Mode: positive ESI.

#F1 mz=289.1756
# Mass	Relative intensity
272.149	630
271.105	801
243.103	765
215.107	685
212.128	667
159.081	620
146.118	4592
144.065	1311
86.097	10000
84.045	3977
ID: C13H25N2O5+; most likely C13H24N2O5 as [M+H]+. No structure assigned. RT = 2.8 min.
Assigned peaks: m/z 272.149 C13H22NO5+ (loss of NH3); m/z 212.128 C11H18NO3+ (loss of C2H7NO2); m/z 159.081 C11H11O+; m/z 146.118 C7H16NO2+; m/z 144.065 C6H10NO3+; m/z 86.097 C5H12N+; m/z 84.045 C4H6NO+

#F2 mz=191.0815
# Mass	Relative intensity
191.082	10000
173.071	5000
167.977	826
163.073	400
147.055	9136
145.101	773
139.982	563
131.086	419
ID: The ion is C10H11N2O2+. RT = 2.9 min.
Assigned peaks: m/z 191.082 C10H11N2O2+ (precursor); m/z 173.071 C10H9N2O+ (loss of H2O); m/z 147.055 C8H7N2O+ (loss of C2H4O)

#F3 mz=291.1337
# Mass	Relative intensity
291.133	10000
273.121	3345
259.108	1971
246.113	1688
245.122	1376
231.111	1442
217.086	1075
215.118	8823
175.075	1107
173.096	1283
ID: The ion is C15H19N2O4+. RT = 2.9 min.
Assigned peaks: m/z 291.133 C15H19N2O4+ (precursor); m/z 259.108 C14H15N2O3+ (loss of CH4O); m/z 246.113 C14H16NO3+ (loss of CH3NO); m/z 217.086 C13H13O3+ (loss of C2H6N2O); m/z 215.118 C13H15N2O+ (loss of C2H4O3); m/z 175.075 C11H11O2+; m/z 173.096 C12H13O+

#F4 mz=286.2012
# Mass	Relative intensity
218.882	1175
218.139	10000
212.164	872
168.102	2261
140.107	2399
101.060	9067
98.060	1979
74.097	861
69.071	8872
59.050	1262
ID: The ion is C15H28NO4+. RT = 2.9 min.
Assigned peaks: m/z 218.139 C10H20NO4+ (loss of C5H8); m/z 212.164 C12H22NO2+ (loss of C3H6O2); m/z 168.102 C9H14NO2+; m/z 140.107 C8H14NO+; m/z 101.060 C5H9O2+; m/z 98.060 C5H8NO+; m/z 74.097 C4H12N+; m/z 69.071 C5H9+; m/z 59.050 C3H7O+

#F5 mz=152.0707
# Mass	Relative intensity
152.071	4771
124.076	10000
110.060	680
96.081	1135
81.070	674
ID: The ion is C8H10NO2+. RT = 2.9 min.
Assigned peaks: m/z 152.071 C8H10NO2+ (precursor); m/z 124.076 C7H10NO+ (loss of CO); m/z 110.060 C6H8NO+ (loss of C2H2O); m/z 96.081 C6H10N+ (loss of C2O2); m/z 81.070 C6H9+ (loss of C2HNO2)

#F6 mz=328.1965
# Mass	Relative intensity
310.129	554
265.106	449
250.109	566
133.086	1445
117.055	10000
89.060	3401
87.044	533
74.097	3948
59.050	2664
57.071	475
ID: The ion is C13H30NO8+. Class: Carboxylic acids and derivatives. RT = 3.0 min.
Assigned peaks: m/z 133.086 C6H13O3+; m/z 117.055 C5H9O3+; m/z 89.060 C4H9O2+; m/z 87.044 C4H7O2+; m/z 59.050 C3H7O+; m/z 57.071 C4H9+

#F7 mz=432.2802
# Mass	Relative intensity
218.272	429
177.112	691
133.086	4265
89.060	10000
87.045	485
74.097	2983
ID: The ion is C18H42NO10+. Class: Organooxygen compounds. RT = 3.0 min.
Assigned peaks: m/z 177.112 C8H17O4+; m/z 133.086 C6H13O3+; m/z 89.060 C4H9O2+; m/z 87.045 C4H7O2+

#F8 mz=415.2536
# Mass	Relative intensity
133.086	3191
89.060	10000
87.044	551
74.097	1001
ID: C18H38O10, seen as [M+H]+; assigned to Nonaethylene glycol, OCCOCCOCCOCCOCCOCCOCCOCCOCCO. Class: Organooxygen compounds. RT = 3.1 min.
Assigned peaks: m/z 133.086 C6H13O3+ (*CCOCCOCCO); m/z 89.060 C4H9O2+ (*CCOCCO); m/z 87.044 C4H7O2+
Possible structures for C18H38O10 [M+H]+ (probability): 90% Nonaethylene glycol, OCCOCCOCCOCCOCCOCCOCCOCCOCCO; 10% something else

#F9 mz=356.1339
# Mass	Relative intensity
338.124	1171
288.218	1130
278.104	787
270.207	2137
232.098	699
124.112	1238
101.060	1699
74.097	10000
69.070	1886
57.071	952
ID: Ion formula probably C16H22NO8+. RT = 3.2 min.
Assigned peaks: m/z 338.124 C16H20NO7+ (loss of H2O); m/z 278.104 C14H16NO5+ (loss of C2H6O3); m/z 232.098 C13H14NO3+; m/z 124.112 C8H14N+; m/z 101.060 C5H9O2+; m/z 74.097 C4H12N+; m/z 69.070 C5H9+; m/z 57.071 C4H9+

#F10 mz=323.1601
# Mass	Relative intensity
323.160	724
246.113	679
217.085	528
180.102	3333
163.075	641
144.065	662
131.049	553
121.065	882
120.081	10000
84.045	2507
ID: C16H23N2O5+; most likely C16H22N2O5 as [M+H]+. No structure assigned. Class: Carboxylic acids and derivatives. RT = 3.2 min.
Assigned peaks: m/z 323.160 C16H23N2O5+ (precursor); m/z 246.113 C14H16NO3+ (loss of C2H7NO2); m/z 180.102 C10H14NO2+; m/z 163.075 C10H11O2+; m/z 144.065 C6H10NO3+; m/z 131.049 C9H7O+; m/z 121.065 C8H9O+; m/z 120.081 C8H10N+; m/z 84.045 C4H6NO+
Possible structures for C16H22N2O5 [M+H]+ (probability): 19% COC(=O)C(N)CCC(=O)NC(Cc1ccccc1)C(=O)OC (in silico); 81% something else

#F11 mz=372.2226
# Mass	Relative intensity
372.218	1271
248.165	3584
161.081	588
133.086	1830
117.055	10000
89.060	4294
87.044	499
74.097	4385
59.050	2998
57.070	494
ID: The ion is C15H34NO9+. Class: Carboxylic acids and derivatives. RT = 3.3 min.
Assigned peaks: m/z 161.081 C7H13O4+; m/z 133.086 C6H13O3+; m/z 117.055 C5H9O3+; m/z 89.060 C4H9O2+; m/z 87.044 C4H7O2+; m/z 59.050 C3H7O+; m/z 57.070 C4H9+

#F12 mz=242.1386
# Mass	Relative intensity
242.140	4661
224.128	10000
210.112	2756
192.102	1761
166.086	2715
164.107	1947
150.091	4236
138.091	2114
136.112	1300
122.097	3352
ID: C12H20NO4+; most likely C12H19NO4 as [M+H]+. No structure assigned. RT = 3.3 min.
Assigned peaks: m/z 242.140 C12H20NO4+ (precursor); m/z 224.128 C12H18NO3+ (loss of H2O); m/z 210.112 C11H16NO3+ (loss of CH4O); m/z 192.102 C11H14NO2+ (loss of CH6O2); m/z 166.086 C9H12NO2+ (loss of C3H8O2); m/z 164.107 C10H14NO+ (loss of C2H6O3); m/z 150.091 C9H12NO+ (loss of C3H8O3); m/z 138.091 C8H12NO+; m/z 136.112 C9H14N+; m/z 122.097 C8H12N+

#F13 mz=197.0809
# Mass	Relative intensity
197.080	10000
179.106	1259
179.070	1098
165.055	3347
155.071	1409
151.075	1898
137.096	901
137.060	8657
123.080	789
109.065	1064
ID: The ion is C10H13O4+. RT = 3.3 min.
Assigned peaks: m/z 197.080 C10H13O4+ (precursor); m/z 179.070 C10H11O3+ (loss of H2O); m/z 165.055 C9H9O3+ (loss of CH4O); m/z 155.071 C8H11O3+ (loss of C2H2O); m/z 151.075 C9H11O2+ (loss of CH2O2); m/z 137.060 C8H9O2+ (loss of C2H4O2); m/z 123.080 C8H11O+ (loss of C2H2O3); m/z 109.065 C7H9O+ (loss of C3H4O3)

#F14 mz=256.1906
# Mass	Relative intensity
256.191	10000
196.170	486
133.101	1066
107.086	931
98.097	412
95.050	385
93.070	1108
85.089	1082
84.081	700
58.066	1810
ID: The ion is C14H26NO3+. RT = 3.3 min.
Assigned peaks: m/z 256.191 C14H26NO3+ (precursor); m/z 196.170 C12H22NO+ (loss of C2H4O2); m/z 133.101 C10H13+; m/z 107.086 C8H11+; m/z 98.097 C6H12N+; m/z 95.050 C6H7O+; m/z 93.070 C7H9+; m/z 84.081 C5H10N+; m/z 58.066 C3H8N+

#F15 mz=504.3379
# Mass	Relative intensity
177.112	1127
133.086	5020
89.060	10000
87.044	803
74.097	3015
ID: The ion is C22H50NO11+. Class: Organooxygen compounds. RT = 3.3 min.
Assigned peaks: m/z 177.112 C8H17O4+; m/z 133.086 C6H13O3+; m/z 89.060 C4H9O2+; m/z 87.044 C4H7O2+

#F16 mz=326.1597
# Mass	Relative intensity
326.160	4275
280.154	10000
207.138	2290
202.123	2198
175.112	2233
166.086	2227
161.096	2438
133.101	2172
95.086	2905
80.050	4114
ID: C16H24NO6+; most likely C16H23NO6 as [M+H]+. No structure assigned. RT = 3.4 min.
Assigned peaks: m/z 326.160 C16H24NO6+ (precursor); m/z 280.154 C15H22NO4+ (loss of CH2O2); m/z 207.138 C13H19O2+; m/z 202.123 C13H16NO+; m/z 175.112 C12H15O+; m/z 166.086 C9H12NO2+; m/z 161.096 C11H13O+; m/z 133.101 C10H13+; m/z 95.086 C7H11+; m/z 80.050 C5H6N+
Possible structures for C16H23NO6 [M+H]+ (probability): 9% COC(=O)CC1C(C(C)=CC=CC(C)C(=O)O)CNC1C(=O)O (in silico); 6% CC(=CC=CC(C)(C)C(=O)O)C1CNC(C(=O)O)C1CC(=O)O; 3% COC(=O)C(C)C=CC=C(C)C1CNC(C(=O)O)C1CC(=O)O (in silico); 82% something else

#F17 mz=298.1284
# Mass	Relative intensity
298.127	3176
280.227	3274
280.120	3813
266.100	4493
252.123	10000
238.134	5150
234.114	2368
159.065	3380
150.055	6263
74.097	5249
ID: The ion is C14H20NO6+. RT = 3.4 min.
Assigned peaks: m/z 298.127 C14H20NO6+ (precursor); m/z 252.123 C13H18NO4+ (loss of CH2O2); m/z 234.114 C13H16NO3+ (loss of CH2O2 + H2O); m/z 159.065 C7H11O4+; m/z 150.055 C8H8NO2+; m/z 74.097 C4H12N+

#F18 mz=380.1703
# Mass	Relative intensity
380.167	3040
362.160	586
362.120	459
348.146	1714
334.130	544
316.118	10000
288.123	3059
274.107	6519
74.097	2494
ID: The ion is C19H26NO7+. RT = 3.4 min.
Assigned peaks: m/z 380.167 C19H26NO7+ (precursor); m/z 362.160 C19H24NO6+ (loss of H2O); m/z 348.146 C18H22NO6+ (loss of CH4O); m/z 334.130 C17H20NO6+ (loss of C2H6O); m/z 316.118 C17H18NO5+ (loss of C2H8O2); m/z 288.123 C16H18NO4+ (loss of C3H8O3); m/z 274.107 C15H16NO4+; m/z 74.097 C4H12N+

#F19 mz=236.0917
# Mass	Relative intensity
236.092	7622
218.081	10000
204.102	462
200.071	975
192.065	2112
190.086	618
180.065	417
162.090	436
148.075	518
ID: The ion is C12H14NO4+. RT = 3.4 min.
Assigned peaks: m/z 236.092 C12H14NO4+ (precursor); m/z 218.081 C12H12NO3+ (loss of H2O); m/z 200.071 C12H10NO2+ (loss of 2 H2O); m/z 192.065 C10H10NO3+ (loss of C2H4O); m/z 180.065 C9H10NO3+ (loss of C3H4O)

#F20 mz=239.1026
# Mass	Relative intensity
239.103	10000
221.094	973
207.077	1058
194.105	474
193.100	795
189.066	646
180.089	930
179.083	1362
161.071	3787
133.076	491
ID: C11H15N2O4+; most likely C11H14N2O4 as [M+H]+. No structure assigned. RT = 3.4 min.
Assigned peaks: m/z 239.103 C11H15N2O4+ (precursor); m/z 221.094 C11H13N2O3+ (loss of H2O); m/z 207.077 C10H11N2O3+ (loss of CH4O); m/z 194.105 C10H14N2O2+•; m/z 189.066 C10H9N2O2+ (loss of CH6O2); m/z 180.089 C9H12N2O2+•; m/z 179.083 C9H11N2O2+ (loss of C2H4O2); m/z 161.071 C9H9N2O+ (loss of C2H6O3); m/z 133.076 C8H9N2+
Possible structures for C11H14N2O4 [M+H]+ (probability): 17% 3-[5-(3-methoxy-3-oxopropyl)pyrazin-2-yl]propanoic acid, COC(=O)CCc1cnc(CCC(=O)O)cn1; 83% something else

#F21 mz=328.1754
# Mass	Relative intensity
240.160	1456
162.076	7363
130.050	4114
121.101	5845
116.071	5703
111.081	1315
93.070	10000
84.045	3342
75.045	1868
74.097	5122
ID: Level 3: related to the [M+H]+ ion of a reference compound, CC(=CCNC(CCC(=O)O)C(=O)O)CCC=C(C)C(=O)O, with +CH2 (+14.0157 Da). Likely C16H25NO6, observed as [M+H]+. The link is tentative. RT = 3.4 min.
Assigned peaks: m/z 162.076 C6H12NO4+; m/z 130.050 C5H8NO3+; m/z 121.101 C9H13+; m/z 116.071 C5H10NO2+; m/z 111.081 C7H11O+; m/z 93.070 C7H9+; m/z 84.045 C4H6NO+; m/z 75.045 C3H7O2+

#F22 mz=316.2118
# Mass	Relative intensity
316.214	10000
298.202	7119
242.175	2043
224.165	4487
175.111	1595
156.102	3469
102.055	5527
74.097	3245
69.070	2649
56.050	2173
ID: C16H30NO5+; most likely C16H29NO5 as [M+H]+. No structure assigned. RT = 3.5 min.
Assigned peaks: m/z 316.214 C16H30NO5+ (precursor); m/z 298.202 C16H28NO4+ (loss of H2O); m/z 242.175 C13H24NO3+ (loss of C3H6O2); m/z 224.165 C13H22NO2+ (loss of C3H8O3); m/z 156.102 C8H14NO2+; m/z 102.055 C4H8NO2+; m/z 74.097 C4H12N+; m/z 69.070 C5H9+; m/z 56.050 C3H6N+

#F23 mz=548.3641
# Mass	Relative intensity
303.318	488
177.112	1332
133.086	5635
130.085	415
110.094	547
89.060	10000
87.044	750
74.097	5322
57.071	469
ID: The ion is C24H54NO12+. Class: Organooxygen compounds. RT = 3.5 min.
Assigned peaks: m/z 177.112 C8H17O4+; m/z 133.086 C6H13O3+; m/z 89.060 C4H9O2+; m/z 87.044 C4H7O2+; m/z 57.071 C4H9+

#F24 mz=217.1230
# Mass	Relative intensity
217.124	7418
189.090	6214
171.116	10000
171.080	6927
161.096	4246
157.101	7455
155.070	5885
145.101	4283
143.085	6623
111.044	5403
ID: The ion is C14H17O2+. RT = 3.6 min.
Assigned peaks: m/z 217.124 C14H17O2+ (precursor); m/z 171.116 C13H15+ (loss of CH2O2); m/z 171.080 C12H11O+ (loss of C2H6O); m/z 161.096 C11H13O+ (loss of C3H4O); m/z 157.101 C12H13+ (loss of C2H4O2); m/z 145.101 C11H13+ (loss of C3H4O2); m/z 143.085 C11H11+ (loss of C3H6O2); m/z 111.044 C6H7O2+

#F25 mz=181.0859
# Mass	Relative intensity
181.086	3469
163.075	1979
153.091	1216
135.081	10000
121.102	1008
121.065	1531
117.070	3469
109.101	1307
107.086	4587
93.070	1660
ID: The ion is C10H13O3+. RT = 3.6 min.
Assigned peaks: m/z 181.086 C10H13O3+ (precursor); m/z 163.075 C10H11O2+ (loss of H2O); m/z 153.091 C9H13O2+ (loss of CO); m/z 135.081 C9H11O+ (loss of CH2O2); m/z 121.065 C8H9O+ (loss of C2H4O2); m/z 117.070 C9H9+ (loss of CH2O2 + H2O); m/z 109.101 C8H13+ (loss of C2O3); m/z 107.086 C8H11+ (loss of C2H2O3); m/z 93.070 C7H9+ (loss of C3H4O3)

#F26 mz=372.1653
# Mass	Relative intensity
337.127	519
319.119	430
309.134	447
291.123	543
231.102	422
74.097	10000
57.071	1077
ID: The ion is C17H26NO8+. RT = 3.6 min.
Assigned peaks: m/z 319.119 C17H19O6+ (loss of 2 H2O + NH3); m/z 309.134 C16H21O6+ (loss of CH5NO2); m/z 291.123 C16H19O5+ (loss of CH7NO3); m/z 231.102 C14H15O3+; m/z 57.071 C4H9+

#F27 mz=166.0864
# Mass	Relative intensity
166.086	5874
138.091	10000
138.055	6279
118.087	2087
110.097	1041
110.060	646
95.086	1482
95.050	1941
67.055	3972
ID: The ion is C9H12NO2+. RT = 3.7 min.
Assigned peaks: m/z 166.086 C9H12NO2+ (precursor); m/z 138.091 C8H12NO+ (loss of CO); m/z 138.055 C7H8NO2+ (loss of C2H4); m/z 110.097 C7H12N+ (loss of C2O2); m/z 110.060 C6H8NO+ (loss of C3H4O); m/z 95.086 C7H11+ (loss of C2HNO2); m/z 95.050 C6H7O+ (loss of C3H5NO); m/z 67.055 C5H7+ (loss of C4H5NO2)

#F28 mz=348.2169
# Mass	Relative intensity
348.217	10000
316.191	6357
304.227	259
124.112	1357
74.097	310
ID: C20H30NO4+; most likely C20H29NO4 as [M+H]+. No structure assigned. RT = 3.8 min.
Assigned peaks: m/z 348.217 C20H30NO4+ (precursor); m/z 316.191 C19H26NO3+ (loss of CH4O); m/z 124.112 C8H14N+; m/z 74.097 C4H12N+

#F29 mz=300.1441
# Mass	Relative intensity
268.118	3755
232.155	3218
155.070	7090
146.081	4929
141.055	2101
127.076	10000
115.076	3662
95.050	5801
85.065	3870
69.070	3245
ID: C14H22NO6+; most likely C14H21NO6 as [M+H]+. No structure assigned. RT = 3.8 min.
Assigned peaks: m/z 268.118 C13H18NO5+ (loss of CH4O); m/z 155.070 C8H11O3+; m/z 146.081 C6H12NO3+; m/z 141.055 C7H9O3+; m/z 127.076 C7H11O2+; m/z 115.076 C6H11O2+; m/z 95.050 C6H7O+; m/z 85.065 C5H9O+; m/z 69.070 C5H9+

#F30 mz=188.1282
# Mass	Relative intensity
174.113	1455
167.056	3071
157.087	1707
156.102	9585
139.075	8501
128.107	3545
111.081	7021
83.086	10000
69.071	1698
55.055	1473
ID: C9H18NO3+; most likely C9H17NO3 as [M+H]+. No structure assigned. Class: Fatty Acyls. RT = 3.8 min.
Assigned peaks: m/z 174.113 C8H16NO3+ (loss of CH2); m/z 157.087 C8H13O3+ (loss of CH5N); m/z 156.102 C8H14NO2+ (loss of CH4O); m/z 139.075 C8H11O2+ (loss of CH7NO); m/z 128.107 C7H14NO+ (loss of C2H4O2); m/z 111.081 C7H11O+ (loss of C2H7NO2); m/z 83.086 C6H11+; m/z 69.071 C5H9+; m/z 55.055 C4H7+
Possible structures for C9H17NO3 [M+H]+ (probability): 35% methyl 8-amino-8-oxooctanoate, COC(=O)CCCCCCC(N)=O; 4% 9-amino-9-oxononanoic acid, NC(=O)CCCCCCCC(=O)O; 61% something else

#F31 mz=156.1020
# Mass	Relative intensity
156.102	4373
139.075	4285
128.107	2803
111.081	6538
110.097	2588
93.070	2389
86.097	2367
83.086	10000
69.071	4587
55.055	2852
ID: The ion is C8H14NO2+. May be an in-source fragment of F30. RT = 3.8 min.
Assigned peaks: m/z 156.102 C8H14NO2+ (precursor); m/z 139.075 C8H11O2+ (loss of NH3); m/z 128.107 C7H14NO+ (loss of CO); m/z 111.081 C7H11O+ (loss of CH3NO); m/z 110.097 C7H12N+ (loss of CH2O2); m/z 93.070 C7H9+ (loss of CH5NO2); m/z 86.097 C5H12N+ (loss of C3H2O2); m/z 83.086 C6H11+ (loss of C2H3NO2); m/z 69.071 C5H9+ (loss of C3H5NO2); m/z 55.055 C4H7+

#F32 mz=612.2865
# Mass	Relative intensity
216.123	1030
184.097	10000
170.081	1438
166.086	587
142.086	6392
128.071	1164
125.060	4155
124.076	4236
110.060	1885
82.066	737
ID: Ion formula probably C26H46NO15+. Class: Organooxygen compounds. RT = 3.8 min.
Assigned peaks: m/z 216.123 C10H18NO4+; m/z 184.097 C9H14NO3+; m/z 170.081 C8H12NO3+; m/z 166.086 C9H12NO2+; m/z 142.086 C7H12NO2+; m/z 128.071 C6H10NO2+; m/z 125.060 C7H9O2+; m/z 124.076 C7H10NO+; m/z 110.060 C6H8NO+; m/z 82.066 C5H8N+

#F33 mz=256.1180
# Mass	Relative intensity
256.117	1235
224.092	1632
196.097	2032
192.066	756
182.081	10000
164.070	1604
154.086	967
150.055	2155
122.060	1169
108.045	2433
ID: The ion is C12H18NO5+. RT = 3.8 min.
Assigned peaks: m/z 256.117 C12H18NO5+ (precursor); m/z 224.092 C11H14NO4+ (loss of CH4O); m/z 196.097 C10H14NO3+ (loss of C2H4O2); m/z 192.066 C10H10NO3+ (loss of C2H8O2); m/z 182.081 C9H12NO3+ (loss of C3H6O2); m/z 164.070 C9H10NO2+ (loss of C3H8O3); m/z 154.086 C8H12NO2+; m/z 150.055 C8H8NO2+; m/z 122.060 C7H8NO+; m/z 108.045 C6H6NO+

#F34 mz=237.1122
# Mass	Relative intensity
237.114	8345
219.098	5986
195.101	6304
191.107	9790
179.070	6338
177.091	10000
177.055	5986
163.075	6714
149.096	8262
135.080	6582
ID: The ion is C13H17O4+. RT = 3.9 min.
Assigned peaks: m/z 237.114 C13H17O4+ (precursor); m/z 191.107 C12H15O2+ (loss of CH2O2); m/z 179.070 C10H11O3+ (loss of C3H6O); m/z 177.091 C11H13O2+ (loss of C2H4O2); m/z 177.055 C10H9O3+ (loss of C3H8O); m/z 163.075 C10H11O2+ (loss of C3H6O2); m/z 149.096 C10H13O+ (loss of C3H4O3); m/z 135.080 C9H11O+

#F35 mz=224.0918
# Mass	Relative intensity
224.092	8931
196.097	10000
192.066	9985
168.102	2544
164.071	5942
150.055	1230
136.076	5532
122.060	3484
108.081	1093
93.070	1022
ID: The ion is C11H14NO4+. RT = 3.9 min.
Assigned peaks: m/z 224.092 C11H14NO4+ (precursor); m/z 196.097 C10H14NO3+ (loss of CO); m/z 192.066 C10H10NO3+ (loss of CH4O); m/z 168.102 C9H14NO2+ (loss of C2O2); m/z 164.071 C9H10NO2+ (loss of C2H4O2); m/z 150.055 C8H8NO2+ (loss of C3H6O2); m/z 136.076 C8H10NO+ (loss of C3H4O3); m/z 122.060 C7H8NO+; m/z 108.081 C7H10N+; m/z 93.070 C7H9+

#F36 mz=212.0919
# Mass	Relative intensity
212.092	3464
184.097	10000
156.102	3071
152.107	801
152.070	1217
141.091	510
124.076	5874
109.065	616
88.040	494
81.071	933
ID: The ion is C10H14NO4+. RT = 3.9 min.
Assigned peaks: m/z 212.092 C10H14NO4+ (precursor); m/z 184.097 C9H14NO3+ (loss of CO); m/z 156.102 C8H14NO2+ (loss of C2O2); m/z 152.070 C8H10NO2+ (loss of C2H4O2); m/z 141.091 C8H13O2+ (loss of C2HNO2); m/z 124.076 C7H10NO+ (loss of C3H4O3); m/z 109.065 C7H9O+; m/z 88.040 C3H6NO2+; m/z 81.071 C6H9+

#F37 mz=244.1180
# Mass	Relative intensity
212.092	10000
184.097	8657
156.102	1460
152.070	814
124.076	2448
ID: The ion is C11H18NO5+. RT = 4.0 min.
Assigned peaks: m/z 212.092 C10H14NO4+ (loss of CH4O); m/z 184.097 C9H14NO3+ (loss of C2H4O2); m/z 156.102 C8H14NO2+ (loss of C3H4O3); m/z 152.070 C8H10NO2+ (loss of C3H8O3); m/z 124.076 C7H10NO+

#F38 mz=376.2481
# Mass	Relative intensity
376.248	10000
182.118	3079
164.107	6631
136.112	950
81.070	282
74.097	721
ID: The ion is C22H34NO4+. RT = 4.0 min.
Assigned peaks: m/z 376.248 C22H34NO4+ (precursor); m/z 182.118 C10H16NO2+; m/z 164.107 C10H14NO+; m/z 136.112 C9H14N+; m/z 81.070 C6H9+; m/z 74.097 C4H12N+

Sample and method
Source given for the study: environmental samples
MS platform: Q Exactive HF
Preparation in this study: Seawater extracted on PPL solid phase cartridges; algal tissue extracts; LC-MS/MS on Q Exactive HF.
Water position: Benthos
Extract: PPL solid phase extraction
Material: seawater dissolved organic matter
Setting: kelp forest site 1
Title: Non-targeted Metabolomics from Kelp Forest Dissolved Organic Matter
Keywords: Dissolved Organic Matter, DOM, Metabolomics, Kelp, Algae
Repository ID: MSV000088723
